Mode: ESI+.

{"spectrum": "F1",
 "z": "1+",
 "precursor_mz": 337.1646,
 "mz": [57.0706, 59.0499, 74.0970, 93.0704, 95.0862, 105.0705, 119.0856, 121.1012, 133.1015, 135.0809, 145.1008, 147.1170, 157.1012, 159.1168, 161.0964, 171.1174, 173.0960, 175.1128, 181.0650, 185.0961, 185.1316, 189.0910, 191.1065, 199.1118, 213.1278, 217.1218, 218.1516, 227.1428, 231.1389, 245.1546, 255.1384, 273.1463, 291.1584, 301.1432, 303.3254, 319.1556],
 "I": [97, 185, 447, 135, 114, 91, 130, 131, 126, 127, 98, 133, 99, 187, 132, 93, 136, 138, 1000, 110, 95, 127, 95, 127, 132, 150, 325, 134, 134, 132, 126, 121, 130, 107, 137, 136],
 "ion": ["C4H9+", "C3H7O+", "", "C7H9+", "C7H11+", "C8H9+", "C9H11+", "C9H13+", "C10H13+", "C9H11O+", "C11H13+", "C11H15+", "C12H13+", "C12H15+", "C11H13O+", "C13H15+", "C12H13O+", "C12H15O+", "C13H9O+", "C13H13O+", "", "C12H13O2+", "C12H15O2+", "C14H15O+", "C15H17O+", "", "", "", "C15H19O2+", "C16H21O2+ loss of C2H4O4", "C17H19O2+ loss of CH6O4", "", "", "", "", "C18H23O5+ loss of H2O"]}
Annotation: Ion C18H25O6+, likely [M+H]+ of C18H24O6; structure open. tR 401 s.

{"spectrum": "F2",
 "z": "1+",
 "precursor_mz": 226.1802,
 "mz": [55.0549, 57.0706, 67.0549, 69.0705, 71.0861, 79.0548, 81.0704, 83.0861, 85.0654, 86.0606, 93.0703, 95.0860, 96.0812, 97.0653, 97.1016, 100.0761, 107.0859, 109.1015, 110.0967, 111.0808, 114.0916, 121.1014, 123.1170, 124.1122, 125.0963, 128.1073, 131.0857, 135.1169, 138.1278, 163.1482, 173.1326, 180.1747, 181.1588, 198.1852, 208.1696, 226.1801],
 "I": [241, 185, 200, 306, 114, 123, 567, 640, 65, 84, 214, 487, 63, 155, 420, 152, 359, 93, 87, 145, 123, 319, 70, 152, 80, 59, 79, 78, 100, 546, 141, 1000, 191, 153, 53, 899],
 "ion": ["C4H7+", "C4H9+", "C5H7+", "C5H9+", "C5H11+", "C6H7+", "C6H9+", "C6H11+", "C5H9O+", "C4H8NO+", "C7H9+", "C7H11+", "C6H10N+", "C6H9O+", "C7H13+", "C5H10NO+", "C8H11+", "C8H13+", "C7H12N+", "C7H11O+", "C6H12NO+", "C9H13+", "C9H15+", "C8H14N+", "C8H13O+", "C7H14NO+ loss of C6H10O", "C10H11+ loss of C3H13NO2", "C10H15+ loss of C3H9NO2", "C9H16N+ loss of C4H8O2", "C12H19+ loss of CH5NO2", "C13H17+ loss of 2 H2O + NH3", "C12H22N+ loss of CH2O2", "C12H21O+ loss of CH3NO", "C12H24NO+ loss of CO", "C13H22NO+ loss of H2O", "C13H24NO2+ (precursor)"]}
Annotation: Ion formula C13H24NO2+; adduct and structure open. tR 406 s.

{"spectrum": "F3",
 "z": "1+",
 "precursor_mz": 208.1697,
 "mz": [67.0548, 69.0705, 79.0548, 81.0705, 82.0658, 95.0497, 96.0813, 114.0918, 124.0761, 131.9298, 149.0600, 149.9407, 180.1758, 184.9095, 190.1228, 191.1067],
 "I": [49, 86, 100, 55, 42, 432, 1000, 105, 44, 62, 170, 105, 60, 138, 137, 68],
 "ion": ["C5H7+", "C5H9+", "C6H7+", "C6H9+", "C5H8N+", "C6H7O+", "C6H10N+", "C6H12NO+ loss of C7H10", "C7H10NO+ loss of C6H12", "", "", "", "C12H22N+ loss of CO", "", "", ""]}
Annotation: Ion formula C13H22NO+; adduct and structure open. tR 407 s.

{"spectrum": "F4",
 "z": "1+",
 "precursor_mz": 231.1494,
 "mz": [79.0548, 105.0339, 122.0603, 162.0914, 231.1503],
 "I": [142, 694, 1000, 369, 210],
 "ion": ["C6H7+", "C7H5O+", "C7H8NO+", "C10H12NO+ loss of C4H7N", "C14H19N2O+ (precursor)"]}
Annotation: Ion C14H19N2O+, likely [M+H]+ of C14H18N2O; structure open. Class: Benzene and substituted derivatives. tR 414 s.

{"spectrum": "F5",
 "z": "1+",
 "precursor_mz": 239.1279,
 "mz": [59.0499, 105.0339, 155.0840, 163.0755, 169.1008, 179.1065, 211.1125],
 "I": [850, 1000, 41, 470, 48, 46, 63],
 "ion": ["C3H7O+", "C7H5O+", "", "C10H11O2+ loss of C3H8O2", "", "C11H15O2+ loss of C2H4O2", ""]}
Annotation: Ion C13H19O4+, likely [M+H]+ of C13H18O4; structure open. tR 405 s.
Ranked candidates for C13H18O4 [M+H]+: 2-[2-(2-methoxyethoxy)ethoxy]-1-phenylethanone, COCCOCCOCC(=O)c1ccccc1, p=0.14 | 1-(2-hydroxypropoxy)propan-2-yl benzoate, CC(O)COCC(C)OC(=O)c1ccccc1, p=0.09 | not listed, p=0.77

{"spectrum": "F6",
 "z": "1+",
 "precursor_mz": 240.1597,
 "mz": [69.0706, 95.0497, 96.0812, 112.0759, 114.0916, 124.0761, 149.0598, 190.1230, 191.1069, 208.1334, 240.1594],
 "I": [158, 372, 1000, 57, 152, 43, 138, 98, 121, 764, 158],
 "ion": ["C5H9+", "C6H7O+", "C6H10N+", "C6H10NO+", "C6H12NO+", "C7H10NO+", "", "C12H16NO+ loss of CH6O2", "C12H15O2+ loss of CH7NO", "C12H18NO2+ loss of CH4O", "C13H22NO3+ (precursor)"]}
Annotation: Ion formula C13H22NO3+; adduct and structure open. tR 408 s.

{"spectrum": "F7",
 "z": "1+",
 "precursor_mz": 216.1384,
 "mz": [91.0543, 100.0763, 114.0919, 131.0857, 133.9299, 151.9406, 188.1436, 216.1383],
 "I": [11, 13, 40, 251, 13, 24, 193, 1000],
 "ion": ["C7H7+", "C5H10NO+", "C6H12NO+", "C10H11+ loss of C4H7NO", "", "", "C13H18N+ loss of CO", "C14H18NO+ (precursor)"]}
Annotation: Ion formula C14H18NO+; adduct and structure open. tR 421 s.

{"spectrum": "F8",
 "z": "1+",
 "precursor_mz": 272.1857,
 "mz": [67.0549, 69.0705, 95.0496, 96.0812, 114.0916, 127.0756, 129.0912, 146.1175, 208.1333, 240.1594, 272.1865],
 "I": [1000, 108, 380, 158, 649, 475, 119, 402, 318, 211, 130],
 "ion": ["C5H7+", "C5H9+", "C6H7O+", "C6H10N+", "C6H12NO+", "C7H11O2+", "C7H13O2+", "C7H16NO2+", "C12H18NO2+ loss of C2H8O2", "C13H22NO3+ loss of CH4O", "C14H26NO4+ (precursor)"]}
Annotation: Ion C14H26NO4+, likely [M+H]+ of C14H25NO4; structure open. Class: Fatty Acyls. tR 403 s.

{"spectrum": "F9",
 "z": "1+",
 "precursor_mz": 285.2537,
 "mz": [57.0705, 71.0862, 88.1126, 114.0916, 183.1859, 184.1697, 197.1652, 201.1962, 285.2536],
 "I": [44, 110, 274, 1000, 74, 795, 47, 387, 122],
 "ion": ["C4H9+", "C5H11+", "C5H14N+", "C6H12NO+", "C11H23N2+", "C11H22NO+", "C11H21N2O+ loss of C5H12O", "C11H25N2O+ loss of C5H8O", "C16H33N2O2+ (precursor)"]}
Annotation: Ion C16H33N2O2+, likely [M+H]+ of C16H32N2O2; structure open. Class: Fatty Acyls. tR 422 s.
Ranked candidates for C16H32N2O2 [M+H]+: CCCCCNC(=O)CCCCCNC(=O)CCCC (in silico), p=0.10 | not listed, p=0.90

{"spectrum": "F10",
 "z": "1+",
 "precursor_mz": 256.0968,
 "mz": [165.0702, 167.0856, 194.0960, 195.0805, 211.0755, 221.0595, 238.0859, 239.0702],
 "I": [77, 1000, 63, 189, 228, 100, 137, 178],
 "ion": ["C13H9+ loss of C2H5NO3", "C13H11+ loss of C2H3NO3", "", "C14H11O+ loss of CH3NO2", "C14H11O2+ loss of CH3NO", "C15H9O2+ loss of H2O + NH3", "", "C15H11O3+ loss of NH3"]}
Annotation: Ion formula C15H14NO3+; adduct and structure open. tR 418 s.

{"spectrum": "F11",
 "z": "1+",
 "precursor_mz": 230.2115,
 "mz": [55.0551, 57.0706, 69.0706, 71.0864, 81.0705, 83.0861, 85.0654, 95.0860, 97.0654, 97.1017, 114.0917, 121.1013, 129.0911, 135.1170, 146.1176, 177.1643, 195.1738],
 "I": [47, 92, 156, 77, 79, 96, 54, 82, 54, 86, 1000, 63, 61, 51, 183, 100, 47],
 "ion": ["C4H7+", "C4H9+", "C5H9+", "C5H11+", "C6H9+", "C6H11+", "C5H9O+", "C7H11+", "C6H9O+", "C7H13+", "", "C9H13+", "C7H13O2+", "C10H15+ loss of C3H13NO2", "", "C13H21+ loss of 2 H2O + NH3", ""]}
Annotation: Ion formula C13H28NO2+; adduct and structure open. tR 416 s.

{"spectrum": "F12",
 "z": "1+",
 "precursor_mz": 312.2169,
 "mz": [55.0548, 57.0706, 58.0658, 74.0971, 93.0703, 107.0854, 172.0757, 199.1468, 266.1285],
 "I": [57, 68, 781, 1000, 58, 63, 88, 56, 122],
 "ion": ["C4H7+", "C4H9+", "", "", "C7H9+", "C8H11+", "", "", ""]}
Annotation: Ion formula C17H30NO4+; adduct and structure open. tR 405 s.

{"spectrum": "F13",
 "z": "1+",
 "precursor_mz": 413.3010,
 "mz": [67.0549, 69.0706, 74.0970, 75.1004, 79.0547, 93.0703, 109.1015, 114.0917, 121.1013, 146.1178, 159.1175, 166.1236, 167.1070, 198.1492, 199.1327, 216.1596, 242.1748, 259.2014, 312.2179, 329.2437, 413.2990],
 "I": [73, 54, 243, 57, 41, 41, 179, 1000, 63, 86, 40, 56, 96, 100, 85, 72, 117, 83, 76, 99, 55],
 "ion": ["C5H7+", "C5H9+", "C4H12N+", "", "C6H7+", "C7H9+", "C8H13+", "C6H12NO+", "C9H13+", "C7H16NO2+", "C12H15+", "C10H16NO+", "C10H15O2+", "C11H20NO2+", "C11H19O3+", "C11H22NO3+", "", "", "C17H30NO4+", "C17H33N2O4+ loss of C5H8O", "C22H41N2O5+ (precursor)"]}
Annotation: Ion formula C22H41N2O5+; adduct and structure open. tR 405 s.

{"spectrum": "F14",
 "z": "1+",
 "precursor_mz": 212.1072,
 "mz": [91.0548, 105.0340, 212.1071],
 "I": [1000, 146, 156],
 "ion": ["C7H7+", "C7H5O+", "C14H14NO+ (precursor)"]}
Annotation: Ion formula C14H14NO+; adduct and structure open. Class: Benzene and substituted derivatives. tR 425 s.

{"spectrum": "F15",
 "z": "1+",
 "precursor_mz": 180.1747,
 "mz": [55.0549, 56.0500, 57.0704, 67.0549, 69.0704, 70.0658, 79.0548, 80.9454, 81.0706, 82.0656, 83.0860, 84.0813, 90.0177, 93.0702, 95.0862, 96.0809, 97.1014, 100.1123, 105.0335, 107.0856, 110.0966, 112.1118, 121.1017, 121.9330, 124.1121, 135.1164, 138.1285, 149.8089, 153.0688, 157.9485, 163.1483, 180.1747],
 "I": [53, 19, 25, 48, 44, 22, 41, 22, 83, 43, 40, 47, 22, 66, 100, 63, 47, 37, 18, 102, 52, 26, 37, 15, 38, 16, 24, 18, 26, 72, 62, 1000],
 "ion": ["C4H7+", "C3H6N+", "C4H9+", "C5H7+", "C5H9+", "C4H8N+", "C6H7+", "", "C6H9+ loss of C6H13N", "C5H8N+ loss of C7H14", "C6H11+ loss of C6H11N", "C5H10N+ loss of C7H12", "", "C7H9+ loss of C5H13N", "C7H11+ loss of C5H11N", "C6H10N+ loss of C6H12", "C7H13+ loss of C5H9N", "C6H14N+ loss of C6H8", "", "C8H11+ loss of C4H11N", "C7H12N+ loss of C5H10", "C7H14N+ loss of C5H8", "C9H13+ loss of C3H9N", "", "C8H14N+ loss of C4H8", "C10H15+ loss of C2H7N", "C9H16N+ loss of C3H6", "", "", "", "C12H19+ loss of NH3", "C12H22N+ (precursor)"]}
Annotation: Ion formula C12H22N+; adduct and structure open. tR 406 s.

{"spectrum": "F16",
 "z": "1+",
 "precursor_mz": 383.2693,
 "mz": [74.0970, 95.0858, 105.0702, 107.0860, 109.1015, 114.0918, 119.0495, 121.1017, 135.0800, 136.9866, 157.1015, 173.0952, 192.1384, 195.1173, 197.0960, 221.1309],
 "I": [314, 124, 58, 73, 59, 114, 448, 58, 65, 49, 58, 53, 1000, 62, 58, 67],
 "ion": ["C4H12N+", "C7H11+", "C8H9+", "C8H11+", "C8H13+", "C6H12NO+", "C8H7O+", "C9H13+", "C9H11O+", "", "C12H13+", "", "C12H18NO+", "C15H15+", "C14H13O+", ""]}
Annotation: Ion formula C24H35N2O2+; adduct and structure open. Class: Benzene and substituted derivatives. tR 421 s.

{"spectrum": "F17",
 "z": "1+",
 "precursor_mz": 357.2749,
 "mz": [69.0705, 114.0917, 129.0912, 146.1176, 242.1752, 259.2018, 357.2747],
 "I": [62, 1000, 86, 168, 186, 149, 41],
 "ion": ["C5H9+", "C6H12NO+", "C7H13O2+", "C7H16NO2+", "C13H24NO3+", "C13H27N2O3+ loss of C6H10O", "C19H37N2O4+ (precursor)"]}
Annotation: Ion C19H37N2O4+, likely [M+H]+ of C19H36N2O4; structure open. Class: Fatty Acyls. tR 419 s.

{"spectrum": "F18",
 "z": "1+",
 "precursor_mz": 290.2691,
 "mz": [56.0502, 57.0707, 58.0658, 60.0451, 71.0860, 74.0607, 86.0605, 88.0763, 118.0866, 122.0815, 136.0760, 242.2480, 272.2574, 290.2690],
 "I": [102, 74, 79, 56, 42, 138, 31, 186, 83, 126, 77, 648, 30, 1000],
 "ion": ["C3H6N+", "C4H9+", "C3H8N+", "C2H6NO+", "C5H11+", "C3H8NO+", "C4H8NO+", "C4H10NO+", "C5H12NO2+", "C4H12NO3+", "", "C15H32NO+ loss of CH4O2", "", "C16H36NO3+ (precursor)"]}
Annotation: Ion C16H36NO3+, likely [M+H]+ of C16H35NO3; structure open. Class: Organonitrogen compounds. tR 426 s.
Ranked candidates for C16H35NO3 [M+H]+: N,N-bis(2-hydroxyethyl)dodecan-1-amine oxide, CCCCCCCCCCCC[N+]([O-])(CCO)CCO, p=0.49 | not listed, p=0.51

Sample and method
Source given for the study: environmental samples
MS platform: Q Exactive HF
Preparation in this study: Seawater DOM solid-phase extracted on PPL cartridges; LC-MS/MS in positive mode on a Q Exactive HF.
Run details: method: LC-MS/MS positive mode, Q Exactive HF; extract: PPL solid-phase extraction; material: seawater dissolved organic matter; setting: ocean cast 12
Study: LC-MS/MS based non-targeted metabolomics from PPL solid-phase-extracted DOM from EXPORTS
